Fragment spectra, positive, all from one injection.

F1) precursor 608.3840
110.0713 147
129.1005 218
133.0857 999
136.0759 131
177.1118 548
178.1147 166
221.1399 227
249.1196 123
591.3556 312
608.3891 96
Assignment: Composition C26H58NO14+; not identified further. Likely class: Organooxygen compounds. (p = 0.97). Retention time: 3.9 min.
Peak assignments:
  133.0857 C6H13O3+
  177.1118 C8H17O4+
  591.3556 C26H55O14+ (loss of NH3)
  608.3891 C26H58NO14+ (precursor)

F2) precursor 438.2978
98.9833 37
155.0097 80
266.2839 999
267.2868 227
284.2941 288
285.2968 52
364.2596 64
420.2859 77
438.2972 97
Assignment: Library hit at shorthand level: LPE O-16:1 | C21H44NO6P | [M+H]+. Retention time: 8.9 min.
Peak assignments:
  98.9833 H4O4P+
  155.0097 C3H8O5P+
  266.2839 C18H36N+
  284.2941 C18H38NO+
  364.2596 C18H39NO4P+ (loss of C3H6O2)
  420.2859 C21H43NO5P+ (loss of H2O)
  438.2972 C21H45NO6P+ (precursor)

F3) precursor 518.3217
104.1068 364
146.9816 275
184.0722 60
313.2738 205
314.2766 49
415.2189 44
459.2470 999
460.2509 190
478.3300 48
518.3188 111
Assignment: Lipid LPC 16:0 (C24H50NO7P, [M+Na]+); chains and positions are not fixed. (p = 0.96). Retention time: 8.7 min.
Peak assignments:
  104.1068 C5H14NO+
  146.9816 C2H5NaO4P+
  313.2738 C19H37O3+
  415.2189 C19H37NaO6P+
  459.2470 C21H41NaO7P+ (loss of C3H9N)
  478.3300 C24H49NO6P+ (loss of HNaO)
  518.3188 C24H50NNaO7P+ (precursor)

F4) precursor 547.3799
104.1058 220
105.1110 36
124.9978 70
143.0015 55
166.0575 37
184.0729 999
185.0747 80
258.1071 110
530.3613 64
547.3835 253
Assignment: No confident match or formula. Retention time: 9.2 min.

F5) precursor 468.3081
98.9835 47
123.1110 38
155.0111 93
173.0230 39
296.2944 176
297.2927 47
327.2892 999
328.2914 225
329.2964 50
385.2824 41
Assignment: LPE 17:0, C22H46NO7P, [M+H]+; lysophosphatidylethanolamine by its class-specific fragments. Retention time: 9.0 min.
Peak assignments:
  98.9835 H4O4P+
  296.2944 C19H38NO+
  327.2892 C20H39O3+

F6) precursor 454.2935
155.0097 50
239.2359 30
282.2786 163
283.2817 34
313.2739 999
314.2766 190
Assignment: LPE 16:0, C21H44NO7P, [M+H]+; lysophosphatidylethanolamine by its class-specific fragments. Retention time: 8.6 min.
Peak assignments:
  155.0097 C3H8O5P+
  282.2786 C18H36NO+
  313.2739 C19H37O3+

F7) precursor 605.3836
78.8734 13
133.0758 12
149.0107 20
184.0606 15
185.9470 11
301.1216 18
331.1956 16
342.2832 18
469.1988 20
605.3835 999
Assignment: Unassigned. Retention time: 9.6 min.

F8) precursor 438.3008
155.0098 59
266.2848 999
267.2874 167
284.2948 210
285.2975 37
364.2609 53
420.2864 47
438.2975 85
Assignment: LPE O-16:1, C21H44NO6P, [M+H]+ (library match). The chain is known only by its carbons and double bonds. Retention time: 8.9 min.
Peak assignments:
  155.0098 C3H8O5P+
  266.2848 C18H36N+
  284.2948 C18H38NO+
  364.2609 C18H39NO4P+ (loss of C3H6O2)
  420.2864 C21H43NO5P+ (loss of H2O)
  438.2975 C21H45NO6P+ (precursor)

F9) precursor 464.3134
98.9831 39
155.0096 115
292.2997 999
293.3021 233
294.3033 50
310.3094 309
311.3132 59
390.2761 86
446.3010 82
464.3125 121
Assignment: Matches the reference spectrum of LPE O-18:2: C23H46NO6P, ion [M+H]+. Retention time: 9.1 min.
Peak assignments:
  155.0096 C3H8O5P+
  292.2997 C20H38N+
  310.3094 C20H40NO+
  390.2761 C20H41NO4P+ (loss of C3H6O2)
  446.3010 C23H45NO5P+ (loss of H2O)
  464.3125 C23H47NO6P+ (precursor)

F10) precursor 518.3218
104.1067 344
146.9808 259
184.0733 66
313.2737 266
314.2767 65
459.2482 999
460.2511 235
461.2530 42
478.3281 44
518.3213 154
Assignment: Lipid LPC 16:0 (C24H50NO7P, [M+Na]+); chains and positions are not fixed. (p = 0.96). Retention time: 8.7 min.
Peak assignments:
  104.1067 C5H14NO+
  146.9808 C2H5NaO4P+
  313.2737 C19H37O3+
  459.2482 C21H41NaO7P+ (loss of C3H9N)
  518.3213 C24H50NNaO7P+ (precursor)

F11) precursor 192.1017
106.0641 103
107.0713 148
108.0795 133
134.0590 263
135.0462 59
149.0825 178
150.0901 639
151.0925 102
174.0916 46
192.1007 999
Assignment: Composition C11H14NO2+; not identified further. (p = 1.00). Retention time: 2.1 min.
Peak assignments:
  106.0641 C7H8N+ (loss of C4H6O2)
  108.0795 C7H10N+ (loss of C4H4O2)
  134.0590 C8H8NO+ (loss of C3H6O)
  150.0901 C9H12NO+ (loss of C2H2O)
  174.0916 C11H12NO+ (loss of H2O)
  192.1007 C11H14NO2+ (precursor)

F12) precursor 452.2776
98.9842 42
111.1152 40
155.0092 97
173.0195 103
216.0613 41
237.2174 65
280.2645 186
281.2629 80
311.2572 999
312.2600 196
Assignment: LPE 16:1, C21H42NO7P, [M+H]+; lysophosphatidylethanolamine by its class-specific fragments. Double-bond position and branching are not determined. Retention time: 8.2 min.
Peak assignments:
  98.9842 H4O4P+
  111.1152 C8H15+
  155.0092 C3H8O5P+
  173.0195 C3H10O6P+
  216.0613 C5H15NO6P+
  280.2645 C18H34NO+
  311.2572 C19H35O3+

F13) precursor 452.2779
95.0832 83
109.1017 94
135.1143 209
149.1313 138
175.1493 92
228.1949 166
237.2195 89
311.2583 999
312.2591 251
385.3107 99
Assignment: LPE 16:1, C21H42NO7P, [M+H]+; lysophosphatidylethanolamine by its class-specific fragments. Retention time: 8.0 min.
Peak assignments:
  109.1017 C8H13+
  149.1313 C11H17+
  228.1949 C13H26NO2+
  237.2195 C16H29O+
  311.2583 C19H35O3+

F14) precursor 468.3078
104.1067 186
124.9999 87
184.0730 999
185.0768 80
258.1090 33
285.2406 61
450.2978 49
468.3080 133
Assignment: Lipid: LPC 14:0 (C22H46NO7P, [M+H]+). Retention time: 7.9 min.
Peak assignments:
  104.1067 C5H14NO+
  124.9999 C2H6O4P+
  184.0730 C5H15NO4P+
  285.2406 C17H33O3+
  450.2978 C22H45NO6P+ (loss of H2O)
  468.3080 C22H47NO7P+ (precursor)

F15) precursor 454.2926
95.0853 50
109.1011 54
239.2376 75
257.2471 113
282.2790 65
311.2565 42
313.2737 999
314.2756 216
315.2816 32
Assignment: LPE 16:0, C21H44NO7P, [M+H]+; lysophosphatidylethanolamine by its class-specific fragments. Retention time: 8.5 min.
Peak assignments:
  95.0853 C7H11+
  109.1011 C8H13+
  239.2376 C16H31O+
  257.2471 C16H33O2+
  282.2790 C18H36NO+
  311.2565 C19H35O3+
  313.2737 C19H37O3+

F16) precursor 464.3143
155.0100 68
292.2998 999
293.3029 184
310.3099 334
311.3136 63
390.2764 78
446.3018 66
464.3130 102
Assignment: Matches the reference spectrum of LPE O-18:2: C23H46NO6P, ion [M+H]+. Retention time: 9.1 min.
Peak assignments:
  155.0100 C3H8O5P+
  292.2998 C20H38N+
  310.3099 C20H40NO+
  390.2764 C20H41NO4P+ (loss of C3H6O2)
  446.3018 C23H45NO5P+ (loss of H2O)
  464.3130 C23H47NO6P+ (precursor)

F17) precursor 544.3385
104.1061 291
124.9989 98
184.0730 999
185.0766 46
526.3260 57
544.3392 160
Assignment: [M+H]+ of LPC 20:4, C28H50NO7P (rule-based lipid annotation). Retention time: 8.5 min.
Peak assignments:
  104.1061 C5H14NO+
  124.9989 C2H6O4P+
  184.0730 C5H15NO4P+
  526.3260 C28H49NO6P+ (loss of H2O)
  544.3392 C28H51NO7P+ (precursor)

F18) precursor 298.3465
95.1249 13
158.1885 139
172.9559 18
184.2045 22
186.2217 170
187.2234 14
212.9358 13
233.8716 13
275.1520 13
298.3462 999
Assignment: Composition C20H44N+; not identified further. (p = 0.93). Retention time: 9.4 min.
Peak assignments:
  158.1885 C10H24N+
  184.2045 C12H26N+
  186.2217 C12H28N+
  298.3462 C20H44N+ (precursor)

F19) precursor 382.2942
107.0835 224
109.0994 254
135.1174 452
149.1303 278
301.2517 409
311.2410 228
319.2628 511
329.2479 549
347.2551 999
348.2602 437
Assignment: Composition C22H40NO4+; not identified further. (p = 0.96). Retention time: 8.1 min.
Peak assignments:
  109.0994 C8H13+
  135.1174 C10H15+
  301.2517 C21H33O+ (loss of CH7NO3)
  319.2628 C21H35O2+ (loss of CH5NO2)
  329.2479 C22H33O2+ (loss of 2 H2O + NH3)
  347.2551 C22H35O3+ (loss of H2O + NH3)

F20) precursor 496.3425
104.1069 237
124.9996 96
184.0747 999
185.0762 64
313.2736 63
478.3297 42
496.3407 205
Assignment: Lipid LPC 16:0 (C24H50NO7P, [M+H]+), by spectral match. Retention time: 8.7 min.
Peak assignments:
  104.1069 C5H14NO+
  124.9996 C2H6O4P+
  184.0747 C12H10NO+
  313.2736 C19H37O3+
  478.3297 C24H49NO6P+ (loss of H2O)
  496.3407 C24H51NO7P+ (precursor)

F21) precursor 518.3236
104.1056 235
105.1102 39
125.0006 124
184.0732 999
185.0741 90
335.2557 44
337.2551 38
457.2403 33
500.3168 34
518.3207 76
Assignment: Fragments are those of a lysophosphatidylcholine. Mass fits LPC 18:3, C26H48NO7P, as [M+H]+. Retention time: 8.1 min.
Peak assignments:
  104.1056 C5H14NO+
  125.0006 C2H6O4P+
  184.0732 C5H15NO4P+
  335.2557 C21H35O3+
  518.3207 C26H49NO7P+ (precursor)

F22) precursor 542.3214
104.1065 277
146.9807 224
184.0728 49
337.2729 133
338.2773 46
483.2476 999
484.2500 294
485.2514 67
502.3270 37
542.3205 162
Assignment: Ion C26H50NNaO7P+, likely [M+Na]+ of C26H50NO7P; structure open. Likely class: Glycerophospholipids. (p = 0.98). Retention time: 8.5 min.
Peak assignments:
  104.1065 C5H14NO+
  146.9807 C2H5NaO4P+
  483.2476 C23H41NaO7P+ (loss of C3H9N)
  542.3205 C26H50NNaO7P+ (precursor)

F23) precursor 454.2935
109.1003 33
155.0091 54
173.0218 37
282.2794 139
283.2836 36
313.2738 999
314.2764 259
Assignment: lysophosphatidylethanolamine; LPE 16:0; C21H44NO7P; [M+H]+. Retention time: 8.7 min.
Peak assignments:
  155.0091 C3H8O5P+
  282.2794 C18H36NO+
  313.2738 C19H37O3+

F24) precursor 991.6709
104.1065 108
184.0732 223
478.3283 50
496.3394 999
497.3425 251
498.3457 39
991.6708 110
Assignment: Composition C48H101N2O14P2+; not identified further. (p = 0.98). Retention time: 8.7 min.
Peak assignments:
  104.1065 C5H14NO+
  184.0732 C5H15NO4P+
  991.6708 C48H101N2O14P2+ (precursor)

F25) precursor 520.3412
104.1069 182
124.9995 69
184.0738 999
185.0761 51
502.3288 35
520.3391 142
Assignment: Lipid: LPC 18:2 (C26H50NO7P, [M+H]+). Retention time: 8.5 min.
Peak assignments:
  104.1069 C5H14NO+
  124.9995 C2H6O4P+
  520.3391 C26H51NO7P+ (precursor)

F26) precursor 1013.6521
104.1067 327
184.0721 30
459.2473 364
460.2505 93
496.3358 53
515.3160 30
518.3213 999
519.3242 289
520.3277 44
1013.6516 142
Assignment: Composition C48H100N2NaO14P2+; not identified further. (p = 0.99). Retention time: 8.7 min.
Peak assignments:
  104.1067 C5H14NO+
  1013.6516 C48H100N2NaO14P2+ (precursor)

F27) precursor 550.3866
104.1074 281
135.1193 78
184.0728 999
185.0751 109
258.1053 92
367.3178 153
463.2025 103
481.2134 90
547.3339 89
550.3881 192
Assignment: LPC 20:1, C28H56NO7P, [M+H]+; lysophosphatidylcholine by its class-specific fragments. Retention time: 9.7 min.
Peak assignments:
  104.1074 C5H14NO+
  184.0728 C5H15NO4P+
  367.3178 C23H43O3+
  550.3881 C28H57NO7P+ (precursor)

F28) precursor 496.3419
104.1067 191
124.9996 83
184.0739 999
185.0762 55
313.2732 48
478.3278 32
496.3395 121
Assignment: Composition C24H51NO7P+; not identified further. (p = 0.99). Retention time: 8.7 min.
Peak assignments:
  104.1067 C5H14NO+
  124.9996 C2H6O4P+
  313.2732 C19H37O3+
  496.3395 C24H51NO7P+ (precursor)

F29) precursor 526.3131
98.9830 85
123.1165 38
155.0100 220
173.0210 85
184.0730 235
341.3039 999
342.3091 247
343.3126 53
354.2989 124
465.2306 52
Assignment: Lipid LPS 18:0 (C24H48NO9P, [M+H]+); chains and positions are not fixed. (p = 0.91). Retention time: 9.4 min.
Peak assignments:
  98.9830 H4O4P+
  155.0100 C3H8O5P+
  173.0210 C3H10O6P+
  184.0730 C5H15NO4P+
  341.3039 C21H41O3+
  354.2989 C21H40NO3+

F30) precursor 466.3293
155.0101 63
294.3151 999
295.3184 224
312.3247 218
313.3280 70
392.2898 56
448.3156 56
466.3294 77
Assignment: Ion C23H49NO6P+, likely [M+H]+ of C23H48NO6P; structure open. Likely class: Glycerophospholipids. (p = 0.98). Retention time: 9.6 min.
Peak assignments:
  155.0101 C3H8O5P+
  294.3151 C20H40N+
  312.3247 C20H42NO+
  392.2898 C20H43NO4P+ (loss of C3H6O2)
  448.3156 C23H47NO5P+ (loss of H2O)
  466.3294 C23H49NO6P+ (precursor)
Chance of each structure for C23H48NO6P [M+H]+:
  0.09 CCCCCCCCC=CCCCCCCCCNCCOP(=O)(O)OCC(O)CO (in silico)
  0.91 something else

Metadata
Sample origin: Homo sapiens
Acquired on: maXis
Preparation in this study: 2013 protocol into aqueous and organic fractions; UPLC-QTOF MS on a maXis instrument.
Method: aqueous extract, maXis
Material: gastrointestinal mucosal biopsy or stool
Data set: Human dataset
Tags: Human, Gastrointestinal tract
Accession: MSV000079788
